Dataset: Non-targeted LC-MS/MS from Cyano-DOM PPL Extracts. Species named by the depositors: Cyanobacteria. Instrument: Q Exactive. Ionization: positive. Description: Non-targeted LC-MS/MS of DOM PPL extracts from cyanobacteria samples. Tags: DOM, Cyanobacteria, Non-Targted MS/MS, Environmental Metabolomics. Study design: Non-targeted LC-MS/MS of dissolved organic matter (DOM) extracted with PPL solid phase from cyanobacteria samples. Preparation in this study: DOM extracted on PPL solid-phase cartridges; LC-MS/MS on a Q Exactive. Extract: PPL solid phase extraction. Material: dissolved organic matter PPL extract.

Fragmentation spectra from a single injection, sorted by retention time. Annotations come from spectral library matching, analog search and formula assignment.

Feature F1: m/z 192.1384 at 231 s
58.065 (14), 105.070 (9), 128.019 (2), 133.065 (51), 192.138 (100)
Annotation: Composition C12H18NO+; not identified further.
Peak assignments: m/z 58.065 C3H8N+; m/z 105.070 C8H9+; m/z 133.065 C9H9O+; m/z 192.138 C12H18NO+ precursor
Chance of each structure for C12H18NO [M]+: (4-acetylphenyl)methyl-trimethylazanium, CC(=O)c1ccc(C[N+](C)(C)C)cc1: 30%; something else: 70%

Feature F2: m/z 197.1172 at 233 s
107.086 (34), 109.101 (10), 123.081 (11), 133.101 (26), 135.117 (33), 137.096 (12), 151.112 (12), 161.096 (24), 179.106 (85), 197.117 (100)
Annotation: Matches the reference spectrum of Loliolide. Formula C11H16O3, ion [M+H]+, structure CC1(C)CC(O)CC2(C)OC(=O)C=C12.
Peak assignments: m/z 107.086 C8H11+; m/z 109.101 C8H13+; m/z 123.081 C8H11O+; m/z 133.101 C10H13+; m/z 135.117 C10H15+; m/z 137.096 C9H13O+; m/z 151.112 C10H15O+; m/z 161.096 C11H13O+; m/z 179.106 C11H15O2+; m/z 197.117 C11H17O3+ precursor

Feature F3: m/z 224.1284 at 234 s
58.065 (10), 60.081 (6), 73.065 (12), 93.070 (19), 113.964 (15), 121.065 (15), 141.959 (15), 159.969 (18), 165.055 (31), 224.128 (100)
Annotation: Composition C12H18NO3+; not identified further.
Peak assignments: m/z 58.065 C3H8N+; m/z 60.081 C3H10N+; m/z 73.065 C4H9O+; m/z 93.070 C7H9+; m/z 121.065 C8H9O+; m/z 165.055 C9H9O3+; m/z 224.128 C12H18NO3+ precursor

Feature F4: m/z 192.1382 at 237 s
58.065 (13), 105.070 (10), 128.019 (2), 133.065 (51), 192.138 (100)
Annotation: Composition C12H18NO+; not identified further.
Peak assignments: m/z 58.065 C3H8N+; m/z 105.070 C8H9+; m/z 133.065 C9H9O+; m/z 192.138 C12H18NO+ precursor
Chance of each structure for C12H18NO [M]+: (4-acetylphenyl)methyl-trimethylazanium, CC(=O)c1ccc(C[N+](C)(C)C)cc1: 30%; something else: 70%

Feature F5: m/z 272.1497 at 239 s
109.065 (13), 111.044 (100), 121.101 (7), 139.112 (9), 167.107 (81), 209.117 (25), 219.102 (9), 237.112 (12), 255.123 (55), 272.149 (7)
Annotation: Ion C13H22NO5+, likely [M+NH4]+ of C13H18O5; structure open.
Peak assignments: m/z 109.065 C7H9O+; m/z 111.044 C6H7O2+; m/z 121.101 C9H13+; m/z 139.112 C9H15O+; m/z 167.107 C10H15O2+; m/z 209.117 C12H17O3+; m/z 219.102 C13H15O3+; m/z 237.112 C13H17O4+; m/z 255.123 C13H19O5+; m/z 272.149 C13H22NO5+ precursor

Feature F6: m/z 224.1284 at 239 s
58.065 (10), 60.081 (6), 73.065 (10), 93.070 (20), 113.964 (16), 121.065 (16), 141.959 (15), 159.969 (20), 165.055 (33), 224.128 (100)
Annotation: Composition C12H18NO3+; not identified further.
Peak assignments: m/z 58.065 C3H8N+; m/z 60.081 C3H10N+; m/z 73.065 C4H9O+; m/z 93.070 C7H9+; m/z 121.065 C8H9O+; m/z 165.055 C9H9O3+; m/z 224.128 C12H18NO3+ precursor

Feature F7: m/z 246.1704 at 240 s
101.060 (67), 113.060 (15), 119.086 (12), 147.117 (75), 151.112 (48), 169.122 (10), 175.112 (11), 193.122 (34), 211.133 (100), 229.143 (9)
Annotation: Composition C12H24NO4+; not identified further.
Peak assignments: m/z 101.060 C5H9O2+; m/z 113.060 C6H9O2+; m/z 119.086 C9H11+; m/z 147.117 C11H15+; m/z 151.112 C10H15O+; m/z 169.122 C10H17O2+; m/z 175.112 C12H15O+; m/z 193.122 C12H17O2+; m/z 211.133 C12H19O3+; m/z 229.143 C12H21O4+

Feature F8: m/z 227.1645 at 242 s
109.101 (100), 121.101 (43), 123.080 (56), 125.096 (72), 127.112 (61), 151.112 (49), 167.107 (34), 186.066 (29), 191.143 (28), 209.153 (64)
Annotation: Ion C13H23O3+, likely [M+H]+ of C13H22O3; structure open.
Peak assignments: m/z 109.101 C8H13+; m/z 121.101 C9H13+; m/z 123.080 C8H11O+; m/z 125.096 C8H13O+; m/z 127.112 C8H15O+; m/z 151.112 C10H15O+; m/z 167.107 C10H15O2+; m/z 191.143 C13H19O+; m/z 209.153 C13H21O2+

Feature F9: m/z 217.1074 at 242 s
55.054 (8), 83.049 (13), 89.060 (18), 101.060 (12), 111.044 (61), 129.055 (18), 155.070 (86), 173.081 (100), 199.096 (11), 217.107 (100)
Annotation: Composition C10H17O5+; not identified further.
Peak assignments: m/z 55.054 C4H7+; m/z 83.049 C5H7O+; m/z 89.060 C4H9O2+; m/z 101.060 C5H9O2+; m/z 111.044 C6H7O2+; m/z 129.055 C6H9O3+; m/z 155.070 C8H11O3+; m/z 173.081 C8H13O4+; m/z 199.096 C10H15O4+; m/z 217.107 C10H17O5+ precursor

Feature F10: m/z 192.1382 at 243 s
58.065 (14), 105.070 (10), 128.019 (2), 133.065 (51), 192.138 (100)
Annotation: Composition C12H18NO+; not identified further.
Peak assignments: m/z 58.065 C3H8N+; m/z 105.070 C8H9+; m/z 133.065 C9H9O+; m/z 192.138 C12H18NO+ precursor
Chance of each structure for C12H18NO [M]+: (4-acetylphenyl)methyl-trimethylazanium, CC(=O)c1ccc(C[N+](C)(C)C)cc1: 30%; something else: 70%

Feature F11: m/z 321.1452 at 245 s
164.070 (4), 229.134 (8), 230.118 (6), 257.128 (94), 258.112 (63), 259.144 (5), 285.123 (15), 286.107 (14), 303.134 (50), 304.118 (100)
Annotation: Composition C16H21N2O5+; not identified further.
Peak assignments: m/z 164.070 C9H10NO2+; m/z 229.134 C14H17N2O+; m/z 230.118 C14H16NO2+; m/z 257.128 C15H17N2O2+; m/z 258.112 C15H16NO3+; m/z 259.144 C15H19N2O2+; m/z 285.123 C16H17N2O3+; m/z 286.107 C16H16NO4+; m/z 303.134 C16H19N2O4+; m/z 304.118 C16H18NO5+

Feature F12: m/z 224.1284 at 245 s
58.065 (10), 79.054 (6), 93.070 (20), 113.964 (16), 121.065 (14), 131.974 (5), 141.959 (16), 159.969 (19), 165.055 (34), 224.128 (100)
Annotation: Composition C12H18NO3+; not identified further.
Peak assignments: m/z 58.065 C3H8N+; m/z 79.054 C6H7+; m/z 93.070 C7H9+; m/z 121.065 C8H9O+; m/z 165.055 C9H9O3+; m/z 224.128 C12H18NO3+ precursor
